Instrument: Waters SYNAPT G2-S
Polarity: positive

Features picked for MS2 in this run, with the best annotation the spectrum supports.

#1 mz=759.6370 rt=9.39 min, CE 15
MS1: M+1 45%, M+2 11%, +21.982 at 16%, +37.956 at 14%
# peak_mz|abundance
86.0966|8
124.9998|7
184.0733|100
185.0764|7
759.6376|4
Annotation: [M+H]+ of SM 38:1;O2, C43H87N2O6P (rule-based lipid annotation).
Peak assignments: 86.0966 = C5H12N+ | 124.9998 = C2H6O4P+ | 759.6376 = precursor

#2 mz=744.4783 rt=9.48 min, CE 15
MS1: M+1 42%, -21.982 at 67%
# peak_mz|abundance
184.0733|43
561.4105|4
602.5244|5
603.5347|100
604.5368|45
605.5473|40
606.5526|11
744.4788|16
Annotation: No confident match or formula.

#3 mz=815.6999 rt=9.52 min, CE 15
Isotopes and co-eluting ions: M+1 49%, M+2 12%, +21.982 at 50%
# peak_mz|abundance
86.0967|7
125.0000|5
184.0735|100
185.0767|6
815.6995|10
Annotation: sphingomyelin; SM 42:1;O2; C47H95N2O6P; [M+H]+. Only the total of carbons and double bonds is known.
Peak assignments: 86.0967 = C5H12N+ | 125.0000 = C2H6O4P+ | 815.6995 = precursor

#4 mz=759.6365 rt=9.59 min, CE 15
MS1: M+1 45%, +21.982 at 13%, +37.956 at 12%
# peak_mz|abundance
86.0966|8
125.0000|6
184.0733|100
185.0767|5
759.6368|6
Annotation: Level 3: SM 38:1;O2 | C43H87N2O6P | [M+H]+. Only the total of carbons and double bonds is known.
Peak assignments: 86.0966 = C5H12N+ | 125.0000 = C2H6O4P+ | 759.6368 = precursor

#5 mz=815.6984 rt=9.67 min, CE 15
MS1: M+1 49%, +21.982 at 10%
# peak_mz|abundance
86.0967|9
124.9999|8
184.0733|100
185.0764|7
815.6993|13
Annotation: Lipid: SM 42:1;O2 (C47H95N2O6P, [M+H]+).
Peak assignments: 86.0967 = C5H12N+ | 124.9999 = C2H6O4P+ | 815.6993 = precursor

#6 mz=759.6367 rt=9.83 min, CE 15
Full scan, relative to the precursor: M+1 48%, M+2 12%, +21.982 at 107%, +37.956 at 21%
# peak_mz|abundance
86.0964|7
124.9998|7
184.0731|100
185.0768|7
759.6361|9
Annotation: Lipid SM 38:1;O2 (C43H87N2O6P, [M+H]+); chains and positions are not fixed. Confidence 1.00.
Peak assignments: 86.0964 = C5H12N+ | 124.9998 = C2H6O4P+ | 759.6361 = precursor

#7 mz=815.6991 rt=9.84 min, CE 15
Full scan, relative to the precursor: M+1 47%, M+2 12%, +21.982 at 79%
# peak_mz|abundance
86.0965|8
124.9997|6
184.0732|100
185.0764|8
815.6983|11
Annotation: sphingomyelin; SM 42:1;O2; C47H95N2O6P; [M+H]+.
Peak assignments: 86.0965 = C5H12N+ | 124.9997 = C2H6O4P+ | 815.6983 = precursor

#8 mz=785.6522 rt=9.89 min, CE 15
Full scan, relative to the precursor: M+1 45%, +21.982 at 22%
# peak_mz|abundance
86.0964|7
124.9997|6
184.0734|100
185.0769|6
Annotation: Lipid: SM 40:2;O2 (C45H89N2O6P, [M+H]+).
Peak assignments: 86.0964 = C5H12N+ | 124.9997 = C2H6O4P+

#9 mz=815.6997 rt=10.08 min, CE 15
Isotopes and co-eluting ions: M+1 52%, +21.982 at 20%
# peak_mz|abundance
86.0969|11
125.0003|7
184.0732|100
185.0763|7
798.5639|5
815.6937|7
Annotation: Fragments are those of a sphingomyelin. Mass fits SM 42:1;O2, C47H95N2O6P, as [M+H]+.
Peak assignments: 86.0969 = C5H12N+ | 125.0003 = C2H6O4P+ | 815.6937 = precursor

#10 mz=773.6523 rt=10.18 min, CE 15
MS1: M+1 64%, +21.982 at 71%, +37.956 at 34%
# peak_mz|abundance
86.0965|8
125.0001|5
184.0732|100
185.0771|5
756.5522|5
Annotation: SM 39:1;O2, C44H89N2O6P, [M+H]+; sphingomyelin by its class-specific fragments.
Peak assignments: 86.0965 = C5H12N+ | 125.0001 = C2H6O4P+

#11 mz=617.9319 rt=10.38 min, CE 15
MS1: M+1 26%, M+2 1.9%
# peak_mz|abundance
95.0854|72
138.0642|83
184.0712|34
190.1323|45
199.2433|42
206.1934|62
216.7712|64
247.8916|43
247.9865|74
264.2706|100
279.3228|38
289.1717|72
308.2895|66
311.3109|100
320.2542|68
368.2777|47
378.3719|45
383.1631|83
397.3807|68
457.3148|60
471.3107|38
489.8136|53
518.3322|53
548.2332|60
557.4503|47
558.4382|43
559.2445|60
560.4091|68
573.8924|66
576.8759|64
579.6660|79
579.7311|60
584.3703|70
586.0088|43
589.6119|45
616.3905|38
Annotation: Unassigned.

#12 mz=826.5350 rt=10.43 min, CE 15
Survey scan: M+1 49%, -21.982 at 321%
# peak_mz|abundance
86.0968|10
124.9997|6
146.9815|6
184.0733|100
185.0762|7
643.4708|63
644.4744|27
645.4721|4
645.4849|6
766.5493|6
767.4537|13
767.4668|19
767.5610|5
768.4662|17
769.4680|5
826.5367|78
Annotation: No confident match or formula.

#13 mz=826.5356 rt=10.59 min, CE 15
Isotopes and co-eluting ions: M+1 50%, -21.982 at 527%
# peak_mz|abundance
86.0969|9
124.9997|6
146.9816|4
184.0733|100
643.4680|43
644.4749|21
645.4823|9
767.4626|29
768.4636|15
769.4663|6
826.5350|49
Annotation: The ion is C46H78NNaO8P+. Likely class: Glycerophospholipids. Another ion of the same compound would help confirm this. Confidence 0.98.
Peak assignments: 86.0969 = C5H12N+ | 146.9816 = C2H5NaO4P+ | 643.4680 = C34H69NaO7P+ | 645.4823 = C34H71NaO7P+ | 767.4626 = C43H69NaO8P+ loss of C3H9N | 826.5350 = precursor

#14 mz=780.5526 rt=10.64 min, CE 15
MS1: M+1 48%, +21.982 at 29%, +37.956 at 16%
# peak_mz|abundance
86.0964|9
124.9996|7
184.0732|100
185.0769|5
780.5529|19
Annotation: Lipid: PC 36:5 (C44H78NO8P, [M+H]+).
Peak assignments: 86.0964 = C5H12N+ | 124.9996 = C2H6O4P+ | 780.5529 = precursor

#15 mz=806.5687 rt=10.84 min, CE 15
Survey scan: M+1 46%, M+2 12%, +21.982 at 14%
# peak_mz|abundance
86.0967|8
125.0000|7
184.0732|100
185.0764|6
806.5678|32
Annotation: PC 38:6, C46H80NO8P, [M+H]+; phosphatidylcholine by its class-specific fragments. Sum composition; the individual chains are not resolved.
Peak assignments: 86.0967 = C5H12N+ | 125.0000 = C2H6O4P+ | 806.5678 = precursor

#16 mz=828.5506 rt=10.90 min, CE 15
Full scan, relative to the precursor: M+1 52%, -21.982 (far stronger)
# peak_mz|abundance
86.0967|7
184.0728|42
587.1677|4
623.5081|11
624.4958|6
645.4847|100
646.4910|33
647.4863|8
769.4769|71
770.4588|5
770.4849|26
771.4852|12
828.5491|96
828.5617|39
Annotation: The ion is C46H80NNaO8P+. Likely class: Glycerophospholipids. Confidence 0.98.
Peak assignments: 86.0967 = C5H12N+ | 769.4769 = C43H71NaO8P+ loss of C3H9N | 770.4849 = C43H72NaO8P+• | 828.5491 = precursor | 828.5617 = precursor

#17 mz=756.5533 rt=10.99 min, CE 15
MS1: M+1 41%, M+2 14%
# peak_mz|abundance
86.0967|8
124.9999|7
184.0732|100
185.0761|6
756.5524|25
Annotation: Fragments are those of a phosphatidylcholine. Mass fits PC 34:3, C42H78NO8P, as [M+H]+. Sum composition; the individual chains are not resolved.
Peak assignments: 86.0967 = C5H12N+ | 124.9999 = C2H6O4P+ | 756.5524 = precursor

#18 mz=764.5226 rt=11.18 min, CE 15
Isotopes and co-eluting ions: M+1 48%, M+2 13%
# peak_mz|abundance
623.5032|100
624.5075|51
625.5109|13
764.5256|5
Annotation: [M+H]+ of PE 38:6, C43H74NO8P (rule-based lipid annotation).
Peak assignments: 623.5032 = C41H67O4+ | 764.5256 = precursor
